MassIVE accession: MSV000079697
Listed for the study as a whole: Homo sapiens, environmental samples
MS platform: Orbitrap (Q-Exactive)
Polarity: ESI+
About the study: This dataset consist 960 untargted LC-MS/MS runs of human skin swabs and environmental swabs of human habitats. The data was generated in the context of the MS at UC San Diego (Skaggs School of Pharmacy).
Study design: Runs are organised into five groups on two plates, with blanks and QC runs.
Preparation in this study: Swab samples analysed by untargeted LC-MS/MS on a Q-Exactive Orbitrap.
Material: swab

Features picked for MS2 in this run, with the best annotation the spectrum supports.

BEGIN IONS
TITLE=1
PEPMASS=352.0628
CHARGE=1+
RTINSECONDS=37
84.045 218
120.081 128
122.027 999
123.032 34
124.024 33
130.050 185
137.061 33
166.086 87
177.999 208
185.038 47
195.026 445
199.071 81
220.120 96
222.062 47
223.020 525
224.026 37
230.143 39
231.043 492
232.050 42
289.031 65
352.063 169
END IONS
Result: Ion formula C11H18N3O6S2+; adduct and structure open. Class: Carboxylic acids and derivatives.
Candidates, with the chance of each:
- NC(CCC(=O)NC(CSSCC(N)C(=O)O)C(=O)O)C(=O)O as [M+H-H2O]+: 18%
- NC(CCC(=O)NC1CSSCC(C(=O)O)NC1=O)C(=O)O as [M+H]+: 8%
- not listed: 74%

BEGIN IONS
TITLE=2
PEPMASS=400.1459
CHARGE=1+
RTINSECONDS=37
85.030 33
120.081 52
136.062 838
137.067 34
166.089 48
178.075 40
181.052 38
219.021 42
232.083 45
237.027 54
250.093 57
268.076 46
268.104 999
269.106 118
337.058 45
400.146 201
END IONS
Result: C15H22N5O8+; most likely C15H21N5O8 as [M+H]+. No structure assigned.
Candidates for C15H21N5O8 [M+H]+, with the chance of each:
- OCC1OC(Nc2ncnc3c2ncn3C2OC(CO)C(O)C2O)C(O)C1O: 17%
- Nc1ncnc2c1ncn2C1OC(COC2OC(CO)C(O)C2O)C(O)C1O: 4%
- not listed: 79%

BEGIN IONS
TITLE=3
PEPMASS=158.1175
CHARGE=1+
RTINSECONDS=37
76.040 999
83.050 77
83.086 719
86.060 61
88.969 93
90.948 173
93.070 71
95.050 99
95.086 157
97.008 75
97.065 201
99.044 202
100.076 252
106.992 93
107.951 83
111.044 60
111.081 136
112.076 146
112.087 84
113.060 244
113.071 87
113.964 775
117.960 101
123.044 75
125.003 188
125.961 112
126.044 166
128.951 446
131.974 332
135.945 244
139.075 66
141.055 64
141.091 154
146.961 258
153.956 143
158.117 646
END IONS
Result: C8H16NO2+; most likely C8H15NO2 as [M+H]+. No structure assigned.

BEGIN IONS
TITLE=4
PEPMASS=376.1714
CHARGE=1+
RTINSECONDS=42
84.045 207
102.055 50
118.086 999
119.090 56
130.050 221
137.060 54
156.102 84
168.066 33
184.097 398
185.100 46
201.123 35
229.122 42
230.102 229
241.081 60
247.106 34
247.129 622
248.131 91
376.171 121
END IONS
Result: C15H26N3O8+; most likely C15H25N3O8 as [M+H]+. No structure assigned. Class: Carboxylic acids and derivatives.
Candidates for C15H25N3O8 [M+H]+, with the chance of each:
- CC(C)C(NC(=O)CCC(NC(=O)CCC(N)C(=O)O)C(=O)O)C(=O)O (in silico): 13%
- not listed: 87%

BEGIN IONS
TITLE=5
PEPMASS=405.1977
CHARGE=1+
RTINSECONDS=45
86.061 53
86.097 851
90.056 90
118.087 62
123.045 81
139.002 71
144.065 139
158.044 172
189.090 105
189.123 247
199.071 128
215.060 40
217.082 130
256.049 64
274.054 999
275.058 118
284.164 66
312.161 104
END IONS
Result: C16H29N4O8+; most likely C16H28N4O8 as [M+H]+. No structure assigned.
Candidates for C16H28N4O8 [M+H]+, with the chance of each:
- CC(C)CC(NC(=O)C(NC(=O)C(N)CC(=O)O)C(C)O)C(=O)NCC(=O)O (in silico): 14%
- CCC(C)C(NC(=O)C(NC(=O)C(N)CC(=O)O)C(C)O)C(=O)NCC(=O)O (in silico): 4%
- not listed: 82%

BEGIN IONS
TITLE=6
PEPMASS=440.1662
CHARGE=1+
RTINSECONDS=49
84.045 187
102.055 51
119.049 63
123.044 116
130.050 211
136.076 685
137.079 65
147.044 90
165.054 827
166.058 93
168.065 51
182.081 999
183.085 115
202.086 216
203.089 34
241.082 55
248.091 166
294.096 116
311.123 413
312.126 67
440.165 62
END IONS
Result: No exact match. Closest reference: Glutamyltyrosine, NC(CCC(O)=NC(Cc1ccc(O)cc1)C(=O)O)C(=O)O ([M+H]+ 311.1238), shifted by +129.0426 (+C5H7NO3). (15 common, 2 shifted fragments) Ion C19H26N3O9+, neutral C19H25N3O9. Suggests a glutamyl residue added. The link is tentative.

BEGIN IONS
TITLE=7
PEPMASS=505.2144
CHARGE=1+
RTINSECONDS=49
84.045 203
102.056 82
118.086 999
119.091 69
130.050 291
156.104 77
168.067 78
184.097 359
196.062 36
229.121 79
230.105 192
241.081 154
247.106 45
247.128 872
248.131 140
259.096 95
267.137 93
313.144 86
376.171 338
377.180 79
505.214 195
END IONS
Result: C20H33N4O11+; most likely C20H32N4O11 as [M+H]+. No structure assigned.
Candidates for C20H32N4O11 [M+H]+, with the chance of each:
- CCCC(NC(=O)CCC(NC(=O)CCC(NC(=O)CCC(N)C(=O)O)C(=O)O)C(=O)O)C(=O)O: 14%
- CC(C)C(NC(=O)CCC(NC(=O)CCC(NC(=O)CCC(N)C(=O)O)C(=O)O)C(=O)O)C(=O)O (in silico): 5%
- not listed: 81%

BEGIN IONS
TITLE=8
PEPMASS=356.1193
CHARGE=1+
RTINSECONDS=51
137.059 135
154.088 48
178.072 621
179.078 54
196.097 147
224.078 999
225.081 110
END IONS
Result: C13H18N5O7+; most likely C13H17N5O7 as [M+H]+. No structure assigned.
Candidates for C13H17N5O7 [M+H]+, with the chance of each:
- CC(Nc1nc(O)c2ncn(C3OC(CO)C(O)C3O)c2n1)C(=O)O: 41%
- CC(C(=O)O)C12N=CN(C3OC(CO)C(O)C3O)C1=NC(=N)NC2=O: 4%
- not listed: 55%

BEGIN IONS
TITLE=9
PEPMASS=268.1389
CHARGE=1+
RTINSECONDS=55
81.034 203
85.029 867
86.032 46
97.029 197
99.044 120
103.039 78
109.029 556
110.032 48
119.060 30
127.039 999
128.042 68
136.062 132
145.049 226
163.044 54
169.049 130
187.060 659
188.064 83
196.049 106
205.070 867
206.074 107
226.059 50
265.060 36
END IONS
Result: C10H22NO7+; most likely C10H18O7 as [M+NH4]+. No structure assigned. Class: Organooxygen compounds.
Candidates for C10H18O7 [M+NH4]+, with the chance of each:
- CCOC1OC(COC(C)=O)C(O)C(O)C1O (in silico): 12%
- not listed: 88%

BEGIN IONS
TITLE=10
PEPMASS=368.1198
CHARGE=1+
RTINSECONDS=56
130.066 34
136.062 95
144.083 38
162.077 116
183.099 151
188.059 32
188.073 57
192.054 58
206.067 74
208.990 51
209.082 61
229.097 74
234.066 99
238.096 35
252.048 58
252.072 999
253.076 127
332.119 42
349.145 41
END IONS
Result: C14H18N5O7+; most likely C14H17N5O7 as [M+H]+. No structure assigned.
Candidates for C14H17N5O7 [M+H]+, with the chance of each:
- O=C(O)CC(Nc1ncnc2c1ncn2C1CC(O)C(CO)O1)C(=O)O (in silico): 21%
- not listed: 79%

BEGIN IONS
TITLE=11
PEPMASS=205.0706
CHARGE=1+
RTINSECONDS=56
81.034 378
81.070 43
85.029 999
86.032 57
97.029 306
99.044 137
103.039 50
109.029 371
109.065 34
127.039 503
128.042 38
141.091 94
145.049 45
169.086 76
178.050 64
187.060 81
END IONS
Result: Ion formula C8H13O6+; adduct and structure open. Co-elutes with 9, which gives this ion as a fragment: possibly formed in the source.

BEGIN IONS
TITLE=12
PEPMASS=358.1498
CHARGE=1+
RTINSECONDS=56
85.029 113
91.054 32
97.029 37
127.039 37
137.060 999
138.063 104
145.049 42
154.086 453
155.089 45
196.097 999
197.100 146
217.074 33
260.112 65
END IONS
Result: C16H24NO8+; most likely C16H23NO8 as [M+H]+. No structure assigned. Class: Organooxygen compounds.
Candidates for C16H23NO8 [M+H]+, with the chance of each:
- CC(=O)NCCc1ccc(O)c(OC2OC(CO)C(O)C(O)C2O)c1 (in silico): 12%
- CC(=O)NCCc1ccc(OC2OC(CO)C(O)C(O)C2O)c(O)c1 (in silico): 7%
- not listed: 81%

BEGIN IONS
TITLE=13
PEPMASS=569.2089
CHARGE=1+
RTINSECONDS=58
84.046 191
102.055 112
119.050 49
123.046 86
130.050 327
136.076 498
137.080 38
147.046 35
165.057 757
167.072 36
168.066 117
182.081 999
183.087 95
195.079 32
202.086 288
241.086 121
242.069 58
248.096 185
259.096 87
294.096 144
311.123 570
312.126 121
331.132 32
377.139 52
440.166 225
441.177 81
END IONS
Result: C24H33N4O12+; most likely C24H32N4O12 as [M+H]+. No structure assigned.
Candidates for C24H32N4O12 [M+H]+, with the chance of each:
- NC(CCC(=O)NC(CCC(=O)NC(CCC(=O)NC(Cc1ccc(O)cc1)C(=O)O)C(=O)O)C(=O)O)C(=O)O (in silico): 20%
- not listed: 80%

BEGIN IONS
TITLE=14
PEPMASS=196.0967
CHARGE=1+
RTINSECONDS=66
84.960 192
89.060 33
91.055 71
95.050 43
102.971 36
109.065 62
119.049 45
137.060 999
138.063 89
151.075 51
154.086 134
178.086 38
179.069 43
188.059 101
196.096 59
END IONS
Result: C10H14NO3+; most likely C10H13NO3 as [M+H]+. No structure assigned.
Candidates, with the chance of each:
- N-Acetyldopamine, CC(=O)NCCc1ccc(O)c(O)c1 as [M+H]+: 42%
- 2,3-dihydro-1-benzofuran-5-yl acetate, CC(=O)Oc1ccc2c(c1)CCO2 as [M+NH4]+: 3%
- not listed: 55%

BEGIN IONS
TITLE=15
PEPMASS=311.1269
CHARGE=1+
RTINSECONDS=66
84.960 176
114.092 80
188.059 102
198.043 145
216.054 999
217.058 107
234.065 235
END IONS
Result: Unassigned.

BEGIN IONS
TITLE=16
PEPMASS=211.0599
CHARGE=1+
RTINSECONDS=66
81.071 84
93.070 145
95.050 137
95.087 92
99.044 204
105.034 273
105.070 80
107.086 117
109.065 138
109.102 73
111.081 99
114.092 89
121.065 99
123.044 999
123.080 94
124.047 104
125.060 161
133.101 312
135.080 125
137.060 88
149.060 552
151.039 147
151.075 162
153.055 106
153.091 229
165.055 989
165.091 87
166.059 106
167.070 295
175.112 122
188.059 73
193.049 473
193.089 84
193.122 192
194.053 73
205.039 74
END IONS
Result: C10H11O5+; most likely C10H10O5 as [M+H]+. No structure assigned.
Candidates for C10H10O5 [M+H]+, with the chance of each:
- Vanilpyruvic acid, COc1cc(CC(=O)C(=O)O)ccc1O: 14%
- not listed: 86%

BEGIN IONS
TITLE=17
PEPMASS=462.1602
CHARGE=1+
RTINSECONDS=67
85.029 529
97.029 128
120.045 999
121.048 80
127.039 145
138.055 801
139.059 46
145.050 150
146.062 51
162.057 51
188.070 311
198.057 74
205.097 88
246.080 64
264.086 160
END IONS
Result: C19H28NO12+; most likely C19H27NO12 as [M+H]+. No structure assigned. Class: Benzene and substituted derivatives.

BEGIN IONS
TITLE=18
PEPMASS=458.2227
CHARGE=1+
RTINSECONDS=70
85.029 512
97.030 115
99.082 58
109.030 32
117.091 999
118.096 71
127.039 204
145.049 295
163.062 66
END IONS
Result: C18H36NO12+; most likely C18H32O12 as [M+NH4]+. No structure assigned.
